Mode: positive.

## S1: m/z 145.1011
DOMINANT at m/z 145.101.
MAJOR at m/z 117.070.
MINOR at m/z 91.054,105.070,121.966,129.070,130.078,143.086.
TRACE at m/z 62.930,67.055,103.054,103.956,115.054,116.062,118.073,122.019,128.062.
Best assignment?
Composition C11H13+; not identified further. Elutes at 270 s.
Annotated peaks: 67.055: C5H7+; 91.054: C7H7+; 103.054: C8H7+; 105.070: C8H9+; 115.054: C9H7+; 117.070: C9H9+; 129.070: C10H9+; 130.078: C10H10+•; 145.101: C11H13+ precursor

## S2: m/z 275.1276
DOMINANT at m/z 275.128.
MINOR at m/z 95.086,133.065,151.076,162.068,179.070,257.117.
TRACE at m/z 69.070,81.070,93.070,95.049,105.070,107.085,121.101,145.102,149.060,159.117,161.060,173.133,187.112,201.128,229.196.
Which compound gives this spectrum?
Composition C16H19O4+; not identified further. Elutes at 267 s.
Annotated peaks: 69.070: C5H9+; 81.070: C6H9+; 93.070: C7H9+; 95.049: C6H7O+; 95.086: C7H11+; 105.070: C8H9+; 107.085: C8H11+; 121.101: C9H13+; 133.065: C9H9O+; 145.102: C11H13+; 149.060: C9H9O2+; 151.076: C9H11O2+; 159.117: C12H15+; 161.060: C10H9O2+; 162.068: C10H10O2+•; 173.133: C13H17+; 179.070: C10H11O3+; 187.112: C13H15O+; 201.128: C14H17O+; 257.117: C16H17O3+; 275.128: C16H19O4+ precursor

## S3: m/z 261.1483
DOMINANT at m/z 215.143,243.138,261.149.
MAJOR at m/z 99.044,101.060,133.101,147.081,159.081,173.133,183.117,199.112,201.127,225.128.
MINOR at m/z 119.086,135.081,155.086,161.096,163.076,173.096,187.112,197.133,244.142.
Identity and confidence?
Ion C16H21O3+, likely [M+H]+ of C16H20O3; structure open. Elutes at 256 s.
Annotated peaks: 99.044: C5H7O2+; 101.060: C5H9O2+; 119.086: C9H11+; 133.101: C10H13+; 135.081: C9H11O+; 147.081: C10H11O+; 155.086: C12H11+; 159.081: C11H11O+; 161.096: C11H13O+; 163.076: C10H11O2+; 173.096: C12H13O+; 173.133: C13H17+; 183.117: C14H15+; 187.112: C13H15O+; 197.133: C15H17+; 199.112: C14H15O+; 201.127: C14H17O+; 215.143: C15H19O+; 225.128: C16H17O+; 243.138: C16H19O2+; 261.149: C16H21O3+ precursor
Candidates, with the chance of each: CC(O)C=CC1C=CC(=O)C1=CCCCCCC(=O)O as [M+H-H2O]+ 5%; CC=CCC1C=CC(=O)C1=CCC1CCCC(=O)O1 as [M+H]+ 5%; none of these 90%

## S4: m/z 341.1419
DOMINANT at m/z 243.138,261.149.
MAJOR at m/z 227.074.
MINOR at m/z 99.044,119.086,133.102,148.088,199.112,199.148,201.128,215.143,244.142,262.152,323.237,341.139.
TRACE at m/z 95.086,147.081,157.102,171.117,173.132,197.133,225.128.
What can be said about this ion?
Composition C17H25O5S+; not identified further. This ion alone may not settle the call. Elutes at 266 s.
Annotated peaks: 99.044: C5H7O2+; 119.086: C9H11+; 133.102: C10H13+; 199.112: C14H15O+; 199.148: C15H19+; 201.128: C14H17O+; 215.143: C15H19O+; 227.074: C11H15O3S+; 243.138: C16H19O2+; 261.149: C16H21O3+; 341.139: C17H25O5S+ precursor

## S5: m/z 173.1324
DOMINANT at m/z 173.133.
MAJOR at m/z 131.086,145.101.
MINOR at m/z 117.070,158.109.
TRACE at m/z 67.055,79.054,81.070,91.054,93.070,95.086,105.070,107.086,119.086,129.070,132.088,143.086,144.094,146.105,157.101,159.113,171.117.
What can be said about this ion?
Composition C13H17+; not identified further. Elutes at 270 s.
Annotated peaks: 67.055: C5H7+; 79.054: C6H7+; 81.070: C6H9+; 91.054: C7H7+; 93.070: C7H9+; 105.070: C8H9+; 117.070: C9H9+; 119.086: C9H11+; 129.070: C10H9+; 131.086: C10H11+; 143.086: C11H11+; 145.101: C11H13+; 158.109: C12H14+•; 173.133: C13H17+ precursor

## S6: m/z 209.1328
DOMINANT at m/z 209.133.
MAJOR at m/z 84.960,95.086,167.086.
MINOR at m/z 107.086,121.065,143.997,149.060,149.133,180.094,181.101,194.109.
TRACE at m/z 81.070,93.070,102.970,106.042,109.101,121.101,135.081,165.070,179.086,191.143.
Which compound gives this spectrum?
Composition C16H17+; not identified further. Elutes at 268 s.
Annotated peaks: 81.070: C6H9+; 93.070: C7H9+; 95.086: C7H11+; 107.086: C8H11+; 109.101: C8H13+; 121.101: C9H13+; 165.070: C13H9+; 167.086: C13H11+; 179.086: C14H11+; 180.094: C14H12+•; 181.101: C14H13+; 194.109: C15H14+•; 209.133: C16H17+ precursor
Candidates for C16H18O [M+H-H2O]+, with the chance of each: 2-(4-phenylphenyl)butan-2-ol, CCC(C)(O)c1ccc(-c2ccccc2)cc1 19%; 2-(2-phenylphenyl)butan-2-ol, CCC(C)(O)c1ccccc1-c1ccccc1 3%; none of these 78%

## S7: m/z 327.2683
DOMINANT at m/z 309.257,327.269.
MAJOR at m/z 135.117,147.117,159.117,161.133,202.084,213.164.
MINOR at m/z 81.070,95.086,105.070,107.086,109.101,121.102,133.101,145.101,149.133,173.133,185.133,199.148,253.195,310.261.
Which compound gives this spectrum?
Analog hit: Lithocholic acid | CC(CCC(=O)O)C1CCC2C3CCC4CC(O)CCC4(C)C3CCC12C | [M+H-2H2O]+ | delta -14.0157 | -CH2. Ion formula C23H35O+. The link is tentative. Elutes at 270 s.
Annotated peaks: 81.070: C6H9+; 95.086: C7H11+; 105.070: C8H9+; 107.086: C8H11+; 109.101: C8H13+; 121.102: C9H13+; 133.101: C10H13+; 135.117: C10H15+; 145.101: C11H13+; 147.117: C11H15+; 149.133: C11H17+; 159.117: C12H15+; 161.133: C12H17+; 173.133: C13H17+; 185.133: C14H17+; 199.148: C15H19+; 213.164: C16H21+; 253.195: C19H25+; 309.257: C23H33+; 327.269: C23H35O+ precursor

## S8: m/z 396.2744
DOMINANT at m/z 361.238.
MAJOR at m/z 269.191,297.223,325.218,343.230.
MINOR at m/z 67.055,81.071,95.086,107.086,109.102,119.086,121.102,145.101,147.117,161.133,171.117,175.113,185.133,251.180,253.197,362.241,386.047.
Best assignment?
Ion C22H38NO5+, likely [M+NH4]+ of C22H34O5; structure open. Likely class: Steroids and steroid derivatives. Elutes at 259 s.
Annotated peaks: 67.055: C5H7+; 81.071: C6H9+; 95.086: C7H11+; 107.086: C8H11+; 109.102: C8H13+; 119.086: C9H11+; 121.102: C9H13+; 145.101: C11H13+; 147.117: C11H15+; 161.133: C12H17+; 171.117: C13H15+; 175.113: C12H15O+; 185.133: C14H17+; 251.180: C19H23+; 269.191: C19H25O+; 297.223: C21H29O+; 325.218: C22H29O2+; 361.238: C22H33O4+

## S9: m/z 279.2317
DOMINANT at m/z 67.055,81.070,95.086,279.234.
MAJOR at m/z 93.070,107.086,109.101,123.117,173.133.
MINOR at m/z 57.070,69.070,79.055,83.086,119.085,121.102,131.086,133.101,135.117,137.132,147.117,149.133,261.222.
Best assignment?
Composition C18H31O2+; not identified further. Elutes at 268 s.
Annotated peaks: 57.070: C4H9+; 67.055: C5H7+; 69.070: C5H9+; 79.055: C6H7+; 81.070: C6H9+; 83.086: C6H11+; 93.070: C7H9+; 95.086: C7H11+; 107.086: C8H11+; 109.101: C8H13+; 119.085: C9H11+; 121.102: C9H13+; 123.117: C9H15+; 131.086: C10H11+; 133.101: C10H13+; 135.117: C10H15+; 137.132: C10H17+; 147.117: C11H15+; 149.133: C11H17+; 261.222: C18H29O+; 279.234: C18H31O2+ precursor

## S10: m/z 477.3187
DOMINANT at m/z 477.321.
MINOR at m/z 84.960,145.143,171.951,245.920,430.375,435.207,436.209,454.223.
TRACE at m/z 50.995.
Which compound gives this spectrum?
Not annotated. Elutes at 259 s.

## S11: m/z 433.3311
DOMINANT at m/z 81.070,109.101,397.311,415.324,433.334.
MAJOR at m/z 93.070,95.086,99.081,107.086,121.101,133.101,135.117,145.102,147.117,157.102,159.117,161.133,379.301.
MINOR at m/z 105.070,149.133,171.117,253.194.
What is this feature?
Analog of cholestan-6-oxo-3,5-diol (LMST01010126) (CC(C)CCCC(C)C1CCC2C3CC(=O)C4(O)CC(O)CCC4(C)C3CCC12C); mass difference +13.9793, +O -H2. Likely C27H44O4, observed as [M+H]+. The formula is firmer than the structure. Elutes at 265 s.
Annotated peaks: 81.070: C6H9+; 93.070: C7H9+; 95.086: C7H11+; 99.081: C6H11O+; 105.070: C8H9+; 107.086: C8H11+; 109.101: C8H13+; 121.101: C9H13+; 133.101: C10H13+; 135.117: C10H15+; 145.102: C11H13+; 147.117: C11H15+; 149.133: C11H17+; 157.102: C12H13+; 159.117: C12H15+; 161.133: C12H17+; 171.117: C13H15+; 379.301: C27H39O+; 397.311: C27H41O2+; 433.334: C27H45O4+ precursor

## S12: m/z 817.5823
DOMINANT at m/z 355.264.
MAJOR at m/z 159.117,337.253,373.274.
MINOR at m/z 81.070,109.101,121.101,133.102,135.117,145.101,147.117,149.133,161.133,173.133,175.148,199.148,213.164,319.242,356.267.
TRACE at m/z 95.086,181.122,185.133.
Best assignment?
Composition C48H81O10+; not identified further. Elutes at 270 s.
Annotated peaks: 81.070: C6H9+; 109.101: C8H13+; 121.101: C9H13+; 133.102: C10H13+; 135.117: C10H15+; 145.101: C11H13+; 147.117: C11H15+; 149.133: C11H17+; 159.117: C12H15+; 161.133: C12H17+; 173.133: C13H17+; 175.148: C13H19+; 199.148: C15H19+; 213.164: C16H21+; 319.242: C24H31+; 337.253: C24H33O+; 355.264: C24H35O2+; 373.274: C24H37O3+
Candidates for C24H40O5 [2M+H]+, with the chance of each: Muricholic acid, CC(CCC(=O)O)C1CCC2C3C(O)C(O)C4CC(O)CCC4(C)C3CCC12C 30%; none of these 70%

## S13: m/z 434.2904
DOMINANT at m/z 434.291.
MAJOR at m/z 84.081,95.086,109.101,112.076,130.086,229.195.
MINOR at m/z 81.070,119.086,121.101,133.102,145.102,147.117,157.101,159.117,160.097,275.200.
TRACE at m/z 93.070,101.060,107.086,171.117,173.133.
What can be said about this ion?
Composition C25H40NO5+; not identified further. Elutes at 260 s.
Annotated peaks: 81.070: C6H9+; 84.081: C5H10N+; 93.070: C7H9+; 95.086: C7H11+; 101.060: C5H9O2+; 107.086: C8H11+; 109.101: C8H13+; 112.076: C6H10NO+; 119.086: C9H11+; 121.101: C9H13+; 130.086: C6H12NO2+; 133.102: C10H13+; 145.102: C11H13+; 147.117: C11H15+; 157.101: C12H13+; 159.117: C12H15+; 160.097: C7H14NO3+; 171.117: C13H15+; 173.133: C13H17+; 229.195: C17H25+; 275.200: C18H27O2+; 434.291: C25H40NO5+ precursor

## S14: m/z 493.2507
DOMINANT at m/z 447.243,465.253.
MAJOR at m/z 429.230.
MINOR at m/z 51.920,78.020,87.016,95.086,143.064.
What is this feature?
No confident match or formula. Elutes at 269 s.

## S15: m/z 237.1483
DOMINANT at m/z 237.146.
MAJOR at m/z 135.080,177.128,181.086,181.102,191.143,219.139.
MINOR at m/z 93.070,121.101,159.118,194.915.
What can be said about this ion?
No confident match or formula. Elutes at 264 s.

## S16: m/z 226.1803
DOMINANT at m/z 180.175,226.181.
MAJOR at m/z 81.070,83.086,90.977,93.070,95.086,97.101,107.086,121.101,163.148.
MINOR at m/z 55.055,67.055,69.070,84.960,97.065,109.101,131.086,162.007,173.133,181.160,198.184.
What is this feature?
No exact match. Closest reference: FA 13:1;O2 ([M+H-H2O]+ 227.1642), shifted by -0.9840 (+HN -O). That gives C13H24NO2+. Suggests O replaced by NH (such as acid to amide). The formula is firmer than the structure. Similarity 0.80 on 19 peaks. Elutes at 260 s.
Annotated peaks: 55.055: C4H7+; 67.055: C5H7+; 69.070: C5H9+; 81.070: C6H9+; 83.086: C6H11+; 93.070: C7H9+; 95.086: C7H11+; 97.065: C6H9O+; 97.101: C7H13+; 107.086: C8H11+; 109.101: C8H13+; 121.101: C9H13+; 163.148: C12H19+; 180.175: C12H22N+; 181.160: C12H21O+; 226.181: C13H24NO2+ precursor

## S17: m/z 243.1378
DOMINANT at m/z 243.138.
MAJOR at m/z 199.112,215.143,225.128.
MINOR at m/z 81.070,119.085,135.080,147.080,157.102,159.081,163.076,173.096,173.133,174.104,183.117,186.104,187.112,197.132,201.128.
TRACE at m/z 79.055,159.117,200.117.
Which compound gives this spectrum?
Composition C16H19O2+; not identified further. Elutes at 256 s.
Annotated peaks: 79.055: C6H7+; 81.070: C6H9+; 119.085: C9H11+; 135.080: C9H11O+; 147.080: C10H11O+; 157.102: C12H13+; 159.081: C11H11O+; 159.117: C12H15+; 163.076: C10H11O2+; 173.096: C12H13O+; 173.133: C13H17+; 183.117: C14H15+; 186.104: C13H14O+•; 187.112: C13H15O+; 197.132: C15H17+; 199.112: C14H15O+; 201.128: C14H17O+; 215.143: C15H19O+; 225.128: C16H17O+; 243.138: C16H19O2+ precursor

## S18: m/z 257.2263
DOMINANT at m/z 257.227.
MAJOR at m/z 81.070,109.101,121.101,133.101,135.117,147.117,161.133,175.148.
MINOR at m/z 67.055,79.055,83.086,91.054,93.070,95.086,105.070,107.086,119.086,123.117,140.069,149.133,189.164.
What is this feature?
Composition C19H29+; not identified further. Elutes at 259 s.
Annotated peaks: 67.055: C5H7+; 79.055: C6H7+; 81.070: C6H9+; 83.086: C6H11+; 91.054: C7H7+; 93.070: C7H9+; 95.086: C7H11+; 105.070: C8H9+; 107.086: C8H11+; 109.101: C8H13+; 119.086: C9H11+; 121.101: C9H13+; 123.117: C9H15+; 133.101: C10H13+; 135.117: C10H15+; 147.117: C11H15+; 149.133: C11H17+; 161.133: C12H17+; 175.148: C13H19+; 189.164: C14H21+; 257.227: C19H29+ precursor
Candidates, with the chance of each: Androstane-3,17-diol, CC12CCC3C(CCC4CC(O)CCC43C)C1CCC2O as [M+H-2H2O]+ 8%; CC12CCCC1C1CC=C3CC(O)CCC3(C)C1CC2 as [M+H-H2O]+ 8%; CC12CCCC=C1CCC1C2CCC2(C)C(O)CCC12 as [M+H-H2O]+ 8%; none of these 76%

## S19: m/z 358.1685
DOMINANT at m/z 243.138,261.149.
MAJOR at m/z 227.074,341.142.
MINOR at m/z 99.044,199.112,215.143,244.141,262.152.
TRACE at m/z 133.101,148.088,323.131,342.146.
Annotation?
Ion C17H28NO5S+, likely [M+NH4]+ of C17H24O5S; structure open. Elutes at 265 s.
Annotated peaks: 99.044: C5H7O2+; 199.112: C14H15O+; 215.143: C15H19O+; 227.074: C11H15O3S+; 243.138: C16H19O2+; 261.149: C16H21O3+; 341.142: C17H25O5S+

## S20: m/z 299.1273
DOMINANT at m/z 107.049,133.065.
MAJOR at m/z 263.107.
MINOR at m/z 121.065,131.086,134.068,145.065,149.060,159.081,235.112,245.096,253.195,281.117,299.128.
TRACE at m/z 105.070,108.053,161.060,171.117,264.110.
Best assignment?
C18H18O4, seen as [M+H]+. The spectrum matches Enterolactone, c1cc(O)cc(CC2COC(=O)C2Cc2cccc(O)c2)c1 (MSI level 2). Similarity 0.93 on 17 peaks. Elutes at 257 s.
Annotated peaks: 105.070: C8H9+; 107.049: C7H7O+ from *Cc1cccc(O)c1; 121.065: C8H9O+; 133.065: C9H9O+; 145.065: C10H9O+; 149.060: C9H9O2+; 159.081: C11H11O+; 161.060: C10H9O2+; 235.112: C17H15O+; 245.096: C18H13O+; 263.107: C18H15O2+; 281.117: C18H17O3+; 299.128: C18H19O4+ precursor

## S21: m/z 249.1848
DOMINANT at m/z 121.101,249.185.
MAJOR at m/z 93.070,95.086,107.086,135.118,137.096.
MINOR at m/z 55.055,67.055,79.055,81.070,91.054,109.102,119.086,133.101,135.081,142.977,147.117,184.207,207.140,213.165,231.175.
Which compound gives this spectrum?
Composition C16H25O2+; not identified further. Elutes at 267 s.
Annotated peaks: 55.055: C4H7+; 67.055: C5H7+; 79.055: C6H7+; 81.070: C6H9+; 91.054: C7H7+; 93.070: C7H9+; 95.086: C7H11+; 107.086: C8H11+; 109.102: C8H13+; 119.086: C9H11+; 121.101: C9H13+; 133.101: C10H13+; 135.081: C9H11O+; 135.118: C10H15+; 137.096: C9H13O+; 147.117: C11H15+; 213.165: C16H21+; 231.175: C16H23O+; 249.185: C16H25O2+ precursor

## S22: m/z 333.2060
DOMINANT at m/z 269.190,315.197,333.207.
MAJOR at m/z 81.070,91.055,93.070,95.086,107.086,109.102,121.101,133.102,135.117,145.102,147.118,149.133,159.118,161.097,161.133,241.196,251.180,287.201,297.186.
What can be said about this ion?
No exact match. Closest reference: 12,15-dihydroxy-7-methyl-8-oxabicyclo[11.3.0]hexadeca-2,10-dien-9-one, CC1CCCC=CC2CC(O)CC2C(O)C=CC(=O)O1 ([M+H-H2O]+ 263.1642), shifted by +70.0419 (+C4H6O). Ion formula C20H29O4+. The scaffold is a hypothesis. Elutes at 263 s.
Annotated peaks: 81.070: C6H9+; 91.055: C7H7+; 93.070: C7H9+; 95.086: C7H11+; 107.086: C8H11+; 109.102: C8H13+; 121.101: C9H13+; 133.102: C10H13+; 135.117: C10H15+; 145.102: C11H13+; 147.118: C11H15+; 149.133: C11H17+; 161.097: C11H13O+; 161.133: C12H17+; 269.190: C19H25O+; 287.201: C19H27O2+; 297.186: C20H25O2+; 315.197: C20H27O3+; 333.207: C20H29O4+ precursor

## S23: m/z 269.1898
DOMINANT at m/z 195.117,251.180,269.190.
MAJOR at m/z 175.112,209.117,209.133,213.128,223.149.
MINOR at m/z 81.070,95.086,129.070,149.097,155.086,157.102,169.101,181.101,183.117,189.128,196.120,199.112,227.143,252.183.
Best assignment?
Composition C19H25O+; not identified further. Elutes at 263 s.
Annotated peaks: 81.070: C6H9+; 95.086: C7H11+; 129.070: C10H9+; 149.097: C10H13O+; 155.086: C12H11+; 157.102: C12H13+; 169.101: C13H13+; 175.112: C12H15O+; 181.101: C14H13+; 183.117: C14H15+; 189.128: C13H17O+; 195.117: C15H15+; 199.112: C14H15O+; 209.133: C16H17+; 213.128: C15H17O+; 223.149: C17H19+; 227.143: C16H19O+; 251.180: C19H23+; 269.190: C19H25O+ precursor

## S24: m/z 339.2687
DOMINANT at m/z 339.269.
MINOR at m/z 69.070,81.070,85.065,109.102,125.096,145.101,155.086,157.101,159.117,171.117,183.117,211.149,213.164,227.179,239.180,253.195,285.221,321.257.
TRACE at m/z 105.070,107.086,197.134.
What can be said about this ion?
Tentative composition C24H35O+. Elutes at 268 s.
Annotated peaks: 69.070: C5H9+; 81.070: C6H9+; 85.065: C5H9O+; 105.070: C8H9+; 107.086: C8H11+; 109.102: C8H13+; 125.096: C8H13O+; 145.101: C11H13+; 155.086: C12H11+; 157.101: C12H13+; 159.117: C12H15+; 171.117: C13H15+; 183.117: C14H15+; 211.149: C16H19+; 213.164: C16H21+; 227.179: C17H23+; 239.180: C18H23+; 253.195: C19H25+; 285.221: C20H29O+; 321.257: C24H33+; 339.269: C24H35O+ precursor
Candidates for C24H38O3 [M+H-2H2O]+, with the chance of each: CC(CCC=O)C1CCC2C3C(O)CC4CC(=O)CCC4(C)C3CCC12C (in silico) 9%; CC12CCC(O)CC1=CC(O)C1C2CCC2(C)C(C3CCCCO3)CCC12 7%; CC(CCC=O)C1CCC2=C3CCC4CC(O)CCC4(C)C3CC(O)C21C (in silico) 5%; none of these 79%

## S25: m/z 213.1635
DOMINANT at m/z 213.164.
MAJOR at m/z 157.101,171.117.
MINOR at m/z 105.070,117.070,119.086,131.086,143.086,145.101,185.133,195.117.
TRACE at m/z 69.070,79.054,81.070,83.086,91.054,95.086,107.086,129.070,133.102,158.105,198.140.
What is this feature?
Composition C16H21+; not identified further. Elutes at 270 s.
Annotated peaks: 69.070: C5H9+; 79.054: C6H7+; 81.070: C6H9+; 83.086: C6H11+; 91.054: C7H7+; 95.086: C7H11+; 105.070: C8H9+; 107.086: C8H11+; 117.070: C9H9+; 119.086: C9H11+; 129.070: C10H9+; 131.086: C10H11+; 133.102: C10H13+; 143.086: C11H11+; 145.101: C11H13+; 157.101: C12H13+; 171.117: C13H15+; 185.133: C14H17+; 213.164: C16H21+ precursor

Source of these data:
Source: Rattus norvegicus
Acquired on: Q Exactive
Preparation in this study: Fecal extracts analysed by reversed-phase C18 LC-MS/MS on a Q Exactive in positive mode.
Setting: chronic disruption of rhythms
Treatment: control diet
Material: feces
Data set: ONR Primary - Rat - fecal
Tags: ONR, Stool, metabolomics, sleep, GNPS
